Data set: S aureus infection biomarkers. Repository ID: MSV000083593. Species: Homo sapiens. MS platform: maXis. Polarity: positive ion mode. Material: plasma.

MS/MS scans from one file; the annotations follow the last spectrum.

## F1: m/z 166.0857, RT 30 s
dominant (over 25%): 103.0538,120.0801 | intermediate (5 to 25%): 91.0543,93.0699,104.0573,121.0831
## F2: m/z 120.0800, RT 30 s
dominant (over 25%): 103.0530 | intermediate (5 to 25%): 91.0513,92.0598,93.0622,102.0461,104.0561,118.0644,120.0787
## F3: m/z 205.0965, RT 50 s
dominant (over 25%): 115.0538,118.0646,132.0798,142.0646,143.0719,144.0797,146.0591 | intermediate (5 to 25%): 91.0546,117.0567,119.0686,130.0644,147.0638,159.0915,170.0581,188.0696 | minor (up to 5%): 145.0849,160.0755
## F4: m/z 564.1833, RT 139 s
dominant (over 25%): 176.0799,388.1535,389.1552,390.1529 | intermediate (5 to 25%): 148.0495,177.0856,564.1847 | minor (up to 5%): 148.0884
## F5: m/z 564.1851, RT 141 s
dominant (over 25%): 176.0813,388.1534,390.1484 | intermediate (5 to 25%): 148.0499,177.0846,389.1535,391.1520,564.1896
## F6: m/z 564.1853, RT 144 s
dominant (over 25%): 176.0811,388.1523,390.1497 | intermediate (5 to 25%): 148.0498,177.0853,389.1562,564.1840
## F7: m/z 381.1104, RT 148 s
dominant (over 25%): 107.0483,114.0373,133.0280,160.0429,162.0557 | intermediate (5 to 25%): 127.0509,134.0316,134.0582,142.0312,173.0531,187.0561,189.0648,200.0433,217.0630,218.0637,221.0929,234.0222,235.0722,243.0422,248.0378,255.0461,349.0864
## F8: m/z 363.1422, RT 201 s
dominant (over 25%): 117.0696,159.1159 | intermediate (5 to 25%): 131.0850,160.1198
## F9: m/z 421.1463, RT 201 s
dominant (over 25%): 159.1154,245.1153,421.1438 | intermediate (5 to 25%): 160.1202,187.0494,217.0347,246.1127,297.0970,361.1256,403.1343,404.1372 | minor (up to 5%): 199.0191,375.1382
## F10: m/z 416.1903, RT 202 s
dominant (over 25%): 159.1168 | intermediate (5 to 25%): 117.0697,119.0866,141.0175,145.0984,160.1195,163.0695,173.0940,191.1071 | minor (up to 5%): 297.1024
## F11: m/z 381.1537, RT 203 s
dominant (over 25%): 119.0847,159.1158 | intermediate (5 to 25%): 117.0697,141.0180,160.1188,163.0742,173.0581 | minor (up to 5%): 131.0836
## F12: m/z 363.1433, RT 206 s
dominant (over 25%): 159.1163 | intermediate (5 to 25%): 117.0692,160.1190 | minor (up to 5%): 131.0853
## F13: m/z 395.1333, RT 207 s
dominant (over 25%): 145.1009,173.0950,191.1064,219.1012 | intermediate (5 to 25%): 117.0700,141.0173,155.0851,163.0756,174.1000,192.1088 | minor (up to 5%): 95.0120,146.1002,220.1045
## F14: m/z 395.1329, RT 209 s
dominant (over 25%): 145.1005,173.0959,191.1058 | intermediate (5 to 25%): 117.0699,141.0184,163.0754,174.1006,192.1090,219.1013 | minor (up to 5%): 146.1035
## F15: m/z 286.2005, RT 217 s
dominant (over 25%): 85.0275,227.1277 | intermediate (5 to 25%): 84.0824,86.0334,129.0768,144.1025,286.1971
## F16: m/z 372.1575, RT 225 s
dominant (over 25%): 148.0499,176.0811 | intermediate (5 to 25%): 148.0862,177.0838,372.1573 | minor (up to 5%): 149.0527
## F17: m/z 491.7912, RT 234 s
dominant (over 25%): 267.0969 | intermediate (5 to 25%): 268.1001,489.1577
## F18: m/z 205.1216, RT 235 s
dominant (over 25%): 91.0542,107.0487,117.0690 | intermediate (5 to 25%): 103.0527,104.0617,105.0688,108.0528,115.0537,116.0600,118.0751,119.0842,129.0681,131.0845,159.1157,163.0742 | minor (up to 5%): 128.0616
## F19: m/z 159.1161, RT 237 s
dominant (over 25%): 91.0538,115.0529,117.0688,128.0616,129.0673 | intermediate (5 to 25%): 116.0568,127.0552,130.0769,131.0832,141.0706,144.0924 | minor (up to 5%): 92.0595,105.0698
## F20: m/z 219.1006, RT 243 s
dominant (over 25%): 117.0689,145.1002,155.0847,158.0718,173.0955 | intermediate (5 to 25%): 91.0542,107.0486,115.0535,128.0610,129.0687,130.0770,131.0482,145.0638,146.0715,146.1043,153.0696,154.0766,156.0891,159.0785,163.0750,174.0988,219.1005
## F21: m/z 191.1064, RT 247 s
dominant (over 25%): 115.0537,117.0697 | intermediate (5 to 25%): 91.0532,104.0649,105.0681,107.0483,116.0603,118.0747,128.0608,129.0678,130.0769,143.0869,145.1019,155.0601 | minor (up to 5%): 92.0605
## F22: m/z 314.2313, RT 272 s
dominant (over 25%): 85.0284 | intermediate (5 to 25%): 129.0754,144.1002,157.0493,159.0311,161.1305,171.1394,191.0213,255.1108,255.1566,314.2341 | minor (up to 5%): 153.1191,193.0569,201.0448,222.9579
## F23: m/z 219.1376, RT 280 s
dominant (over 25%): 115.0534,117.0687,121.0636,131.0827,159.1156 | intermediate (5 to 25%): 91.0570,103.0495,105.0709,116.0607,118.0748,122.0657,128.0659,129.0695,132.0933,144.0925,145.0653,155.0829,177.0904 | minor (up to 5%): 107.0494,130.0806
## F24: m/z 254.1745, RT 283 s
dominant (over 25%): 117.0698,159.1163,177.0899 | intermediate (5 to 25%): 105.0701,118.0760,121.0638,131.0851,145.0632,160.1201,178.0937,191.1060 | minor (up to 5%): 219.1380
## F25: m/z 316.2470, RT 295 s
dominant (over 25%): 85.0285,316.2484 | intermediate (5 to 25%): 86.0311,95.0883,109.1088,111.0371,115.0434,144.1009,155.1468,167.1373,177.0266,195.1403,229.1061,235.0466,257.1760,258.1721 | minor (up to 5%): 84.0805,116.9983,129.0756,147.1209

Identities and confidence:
F1 (166.0857): Phenylalanine, C9H11NO2, [M+H]+, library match (level 2). SMILES NC(Cc1ccccc1)C(=O)O. Compound class: Organic acids and derivatives / Carboxylic acids and derivatives.
Annotated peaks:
  91.0543 = C7H7+ benzyl/tropylium
  93.0699 = C7H9+ from *Cc1ccccc1
  103.0538 = C8H7+ (CH5NO2 lost)
  120.0801 = C8H10N+ phenylalanine immonium
F2 (120.0800): Ion formula C8H10N+; adduct and structure open.
Annotated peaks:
  102.0461 = C8H6+•
  103.0530 = C8H7+ (NH3 lost)
F3 (205.0965): Neutral formula C11H12N2O2 ([M+H]+); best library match Tryptophan, SMILES NC(Cc1c[nH]c2ccccc12)C(=O)O. Compound class: Indoles and derivatives.
Annotated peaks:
  91.0546 = C7H7+
  115.0538 = C9H7+ (C2H6N2O2 lost)
  117.0567 = C8H7N+•
  118.0646 = C8H8N+ from *c1c[nH]c2ccccc12
  130.0644 = C9H8N+ indolylmethyl (quinolinium)
  132.0798 = C9H10N+ from *Cc1c[nH]c2ccccc12
  142.0646 = C10H8N+ (CH5NO2 lost)
  143.0719 = C10H9N+•
  144.0797 = C10H10N+ (CH3NO2 lost)
  146.0591 = C9H8NO+ (C2H5NO lost)
  159.0915 = C10H11N2+ tryptophan immonium
  188.0696 = C11H10NO2+ (NH3 lost)
F4 (564.1833): C25H31ClN5O8+; most likely C25H30ClN5O8 as [M+H]+. No structure assigned. Class: Diazinanes.
Ranked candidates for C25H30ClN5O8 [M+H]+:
  O=C(O)C1OC(Oc2ccc(N3CCN(CCCn4nc5ccccn5c4=O)CC3)cc2Cl)C(O)C(O)C1O (in silico), p=0.21
  none of these, p=0.79
Annotated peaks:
  148.0495 = C7H6N3O+
  148.0884 = C7H15ClN+
  564.1847 = C25H31ClN5O8+ precursor
F5 (564.1851): C25H31ClN5O8+; most likely C25H30ClN5O8 as [M+H]+. No structure assigned. Class: Diazinanes. Confidence 0.98.
Ranked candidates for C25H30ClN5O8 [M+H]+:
  O=C(O)C1OC(Oc2ccc(N3CCN(CCCn4nc5ccccn5c4=O)CC3)cc2Cl)C(O)C(O)C1O (in silico), p=0.21
  none of these, p=0.79
Annotated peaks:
  148.0499 = C7H6N3O+
  176.0813 = C9H10N3O+
  564.1896 = C25H31ClN5O8+ precursor
F6 (564.1853): C25H31ClN5O8+; most likely C25H30ClN5O8 as [M+H]+. No structure assigned. Class: Diazinanes. Confidence 0.98.
Ranked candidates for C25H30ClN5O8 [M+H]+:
  O=C(O)C1OC(Oc2ccc(N3CCN(CCCn4nc5ccccn5c4=O)CC3)cc2Cl)C(O)C(O)C1O (in silico), p=0.21
  none of these, p=0.79
Annotated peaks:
  148.0498 = C7H6N3O+
  176.0811 = C9H10N3O+
  388.1523 = C19H23ClN5O2+
  564.1840 = C25H31ClN5O8+ precursor
F7 (381.1104): C17H21N2O6S+; most likely C17H20N2O6S as [M+H]+. No structure assigned. Class: Peptidomimetics.
Ranked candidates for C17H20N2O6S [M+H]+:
  methicillin, COc1cccc(OC)c1C(=O)NC1C(=O)N2C1SC(C)(C)C2C(=O)O, p=0.06
  COC(C(=O)NC1C(=O)N2C1SC(C)(C)C2C(=O)O)c1ccc(O)cc1 (in silico), p=0.04
  CC1(C)SC2C(NC(=O)C(C(=O)O)c3ccccc3)C(O)N2C1C(=O)O, p=0.04
  none of these, p=0.86
Annotated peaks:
  107.0483 = C7H7O+
  114.0373 = C5H8NS+
  133.0280 = C8H5O2+
  142.0312 = C6H8NOS+
  160.0429 = C6H10NO2S+
  187.0561 = C12H11S+
  189.0648 = C10H9N2O2+
  200.0433 = C7H8N2O5+•
  234.0222 = C11H8NO3S+
  243.0422 = C9H11N2O4S+
  248.0378 = C12H10NO3S+
  255.0461 = C15H11O2S+
F8 (363.1422): Ion formula C19H23O7+; adduct and structure open.
Annotated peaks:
  117.0696 = C9H9+
  131.0850 = C10H11+
  159.1159 = C12H15+
F9 (421.1463): C19H26NaO9+; most likely C19H26O9 as [M+Na]+. No structure assigned. Confidence 0.92.
Annotated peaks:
  159.1154 = C12H15+
  217.0347 = C8H9O7+
  297.0970 = C14H17O7+
  361.1256 = C17H22NaO7+ (C2H4O2 lost)
  375.1382 = C18H24NaO7+ (CH2O2 lost)
  403.1343 = C19H24NaO8+ (H2O lost)
  421.1438 = C19H26NaO9+ precursor
F10 (416.1903): C19H30NO9+; most likely C19H26O9 as [M+NH4]+. No structure assigned. This ion alone may not settle the call.
Annotated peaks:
  117.0697 = C9H9+
  141.0175 = C6H5O4+
  159.1168 = C12H15+
  191.1071 = C12H15O2+
F11 (381.1537): Ion formula C19H25O8+; adduct and structure open.
Annotated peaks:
  117.0697 = C9H9+
  119.0847 = C9H11+
  141.0180 = C6H5O4+
  159.1158 = C12H15+
  163.0742 = C10H11O2+
  173.0581 = C11H9O2+
F12 (363.1433): Ion formula C19H23O7+; adduct and structure open. Confidence 0.98.
Annotated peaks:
  117.0692 = C9H9+
  131.0853 = C10H11+
  159.1163 = C12H15+
F13 (395.1333): Ion formula C19H23O9+; adduct and structure open.
Ranked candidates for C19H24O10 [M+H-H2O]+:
  CC(Cc1ccc(C(C)C(=O)OC2OC(C(=O)O)C(O)C(O)C2O)cc1)C(=O)O, p=0.17
  none of these, p=0.83
Annotated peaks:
  95.0120 = C5H3O2+
  117.0700 = C9H9+
  141.0173 = C6H5O4+
  145.1009 = C11H13+
  155.0851 = C12H11+
  163.0756 = C10H11O2+
  173.0950 = C12H13O+
  191.1064 = C12H15O2+
  219.1012 = C13H15O3+
F14 (395.1329): Ion formula C19H23O9+; adduct and structure open.
Ranked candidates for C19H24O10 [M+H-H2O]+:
  CC(Cc1ccc(C(C)C(=O)OC2OC(C(=O)O)C(O)C(O)C2O)cc1)C(=O)O, p=0.30
  none of these, p=0.70
Annotated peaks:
  117.0699 = C9H9+
  141.0184 = C6H5O4+
  145.1005 = C11H13+
  163.0754 = C10H11O2+
  173.0959 = C12H13O+
  191.1058 = C12H15O2+
  219.1013 = C13H15O3+
F15 (286.2005): CAR 8:1, C15H27NO4, [M+H]+; acylcarnitine by its class-specific fragments.
Annotated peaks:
  85.0275 = C4H5O2+
  227.1277 = C12H19O4+ (C3H9N lost)
  286.1971 = C15H28NO4+ precursor
F16 (372.1575): [M+H]+ of Trazodone (C19H22ClN5O); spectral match. O=c1n(CCCN2CCN(c3cccc(Cl)c3)CC2)nc2ccccn12. Compound class: Organoheterocyclic compounds / Diazinanes.
Annotated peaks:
  148.0499 = C7H6N3O+ from *Cn1nc2ccccn2c1=O
  148.0862 = C8H10N3+
  176.0811 = C9H10N3O+ from *CCCn1nc2ccccn2c1=O
  372.1573 = C19H23ClN5O+ precursor
F17 (491.7912): No confident match or formula.
F18 (205.1216): Ion formula C13H17O2+; adduct and structure open. Class: Phenylpropanoic acids.
Annotated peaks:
  91.0542 = C7H7+
  105.0688 = C8H9+
  107.0487 = C7H7O+ (C6H10O lost)
  115.0537 = C9H7+ (C4H10O2 lost)
  117.0690 = C9H9+ (C4H8O2 lost)
  119.0842 = C9H11+ (C4H6O2 lost)
  131.0845 = C10H11+ (C3H6O2 lost)
  159.1157 = C12H15+ (CH2O2 lost)
  163.0742 = C10H11O2+ (C3H6 lost)
F19 (159.1161): Ion formula C12H15+; adduct and structure open. Possibly formed in the source. Confidence 1.00.
Annotated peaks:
  91.0538 = C7H7+ (C5H8 lost)
  105.0698 = C8H9+ (C4H6 lost)
  115.0529 = C9H7+ (C3H8 lost)
  117.0688 = C9H9+ (C3H6 lost)
F20 (219.1006): C13H15O3+; most likely C13H14O3 as [M+H]+. No structure assigned. Confidence 0.99.
Ranked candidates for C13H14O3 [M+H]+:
  2-(2-methyl-3-oxo-1,2-dihydroinden-5-yl)propanoic acid, CC1Cc2ccc(C(C)C(=O)O)cc2C1=O, p=0.13
  none of these, p=0.87
Annotated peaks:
  91.0542 = C7H7+
  107.0486 = C7H7O+
  115.0535 = C9H7+
  117.0689 = C9H9+
  128.0610 = C10H8+•
  129.0687 = C10H9+ (C3H6O3 lost)
  130.0770 = C10H10+•
  131.0482 = C9H7O+ (C4H8O2 lost)
  145.0638 = C10H9O+ (C3H6O2 lost)
  145.1002 = C11H13+ (C2H2O3 lost)
  146.0715 = C10H10O+•
  153.0696 = C12H9+ (CH6O3 lost)
  154.0766 = C12H10+•
  155.0847 = C12H11+ (CH2O2 + H2O lost)
  158.0718 = C11H10O+•
  163.0750 = C10H11O2+ (C3H4O lost)
  173.0955 = C12H13O+ (CH2O2 lost)
  219.1005 = C13H15O3+ precursor
F21 (191.1064): Ion formula C12H15O2+; adduct and structure open.
Annotated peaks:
  91.0532 = C7H7+
  107.0483 = C7H7O+ (C5H8O lost)
  115.0537 = C9H7+ (C3H8O2 lost)
  117.0697 = C9H9+ (C3H6O2 lost)
  128.0608 = C10H8+•
F22 (314.2313): Fragments are those of a acylcarnitine. Mass fits CAR 10:1, C17H31NO4, as [M+H]+. Double-bond position and branching are not determined.
Annotated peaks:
  85.0284 = C4H5O2+
  157.0493 = C7H9O4+
  255.1566 = C14H23O4+ (C3H9N lost)
  314.2341 = C17H32NO4+ precursor
F23 (219.1376): Ion formula C14H19O2+; adduct and structure open. Confidence 1.00.
Ranked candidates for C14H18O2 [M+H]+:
  methyl (2R)-2-[4-(2-methylprop-1-enyl)phenyl]propanoate, COC(=O)C(C)c1ccc(C=C(C)C)cc1, p=0.17
  none of these, p=0.83
Annotated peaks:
  107.0494 = C7H7O+
  115.0534 = C9H7+
  116.0607 = C9H8+•
  117.0687 = C9H9+
  121.0636 = C8H9O+ (C6H10O lost)
  129.0695 = C10H9+ (C4H10O2 lost)
  159.1156 = C12H15+ (C2H4O2 lost)
  177.0904 = C11H13O2+ (C3H6 lost)
F24 (254.1745): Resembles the [M+NH4]+ spectrum of 2-Hydroxyibuprofen (CC(C(=O)O)c1ccc(CC(C)(C)O)cc1, m/z 240.1594); the precursor differs by +CH2. 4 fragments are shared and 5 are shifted. So [M+NH4]+ of C14H20O3. Treat the relationship as a lead only.
Annotated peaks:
  105.0701 = C8H9+
  117.0698 = C9H9+
  121.0638 = C8H9O+
  131.0851 = C10H11+
  159.1163 = C12H15+ (C2H9NO3 lost)
  177.0899 = C11H13O2+ (C3H11NO lost)
  219.1380 = C14H19O2+ (H2O + NH3 lost)
F25 (316.2470): [M+H]+ of CAR 10:0, C17H33NO4 (rule-based lipid annotation).
Annotated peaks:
  84.0805 = C5H10N+
  85.0285 = C4H5O2+
  144.1009 = C7H14NO2+
  316.2484 = C17H34NO4+ precursor
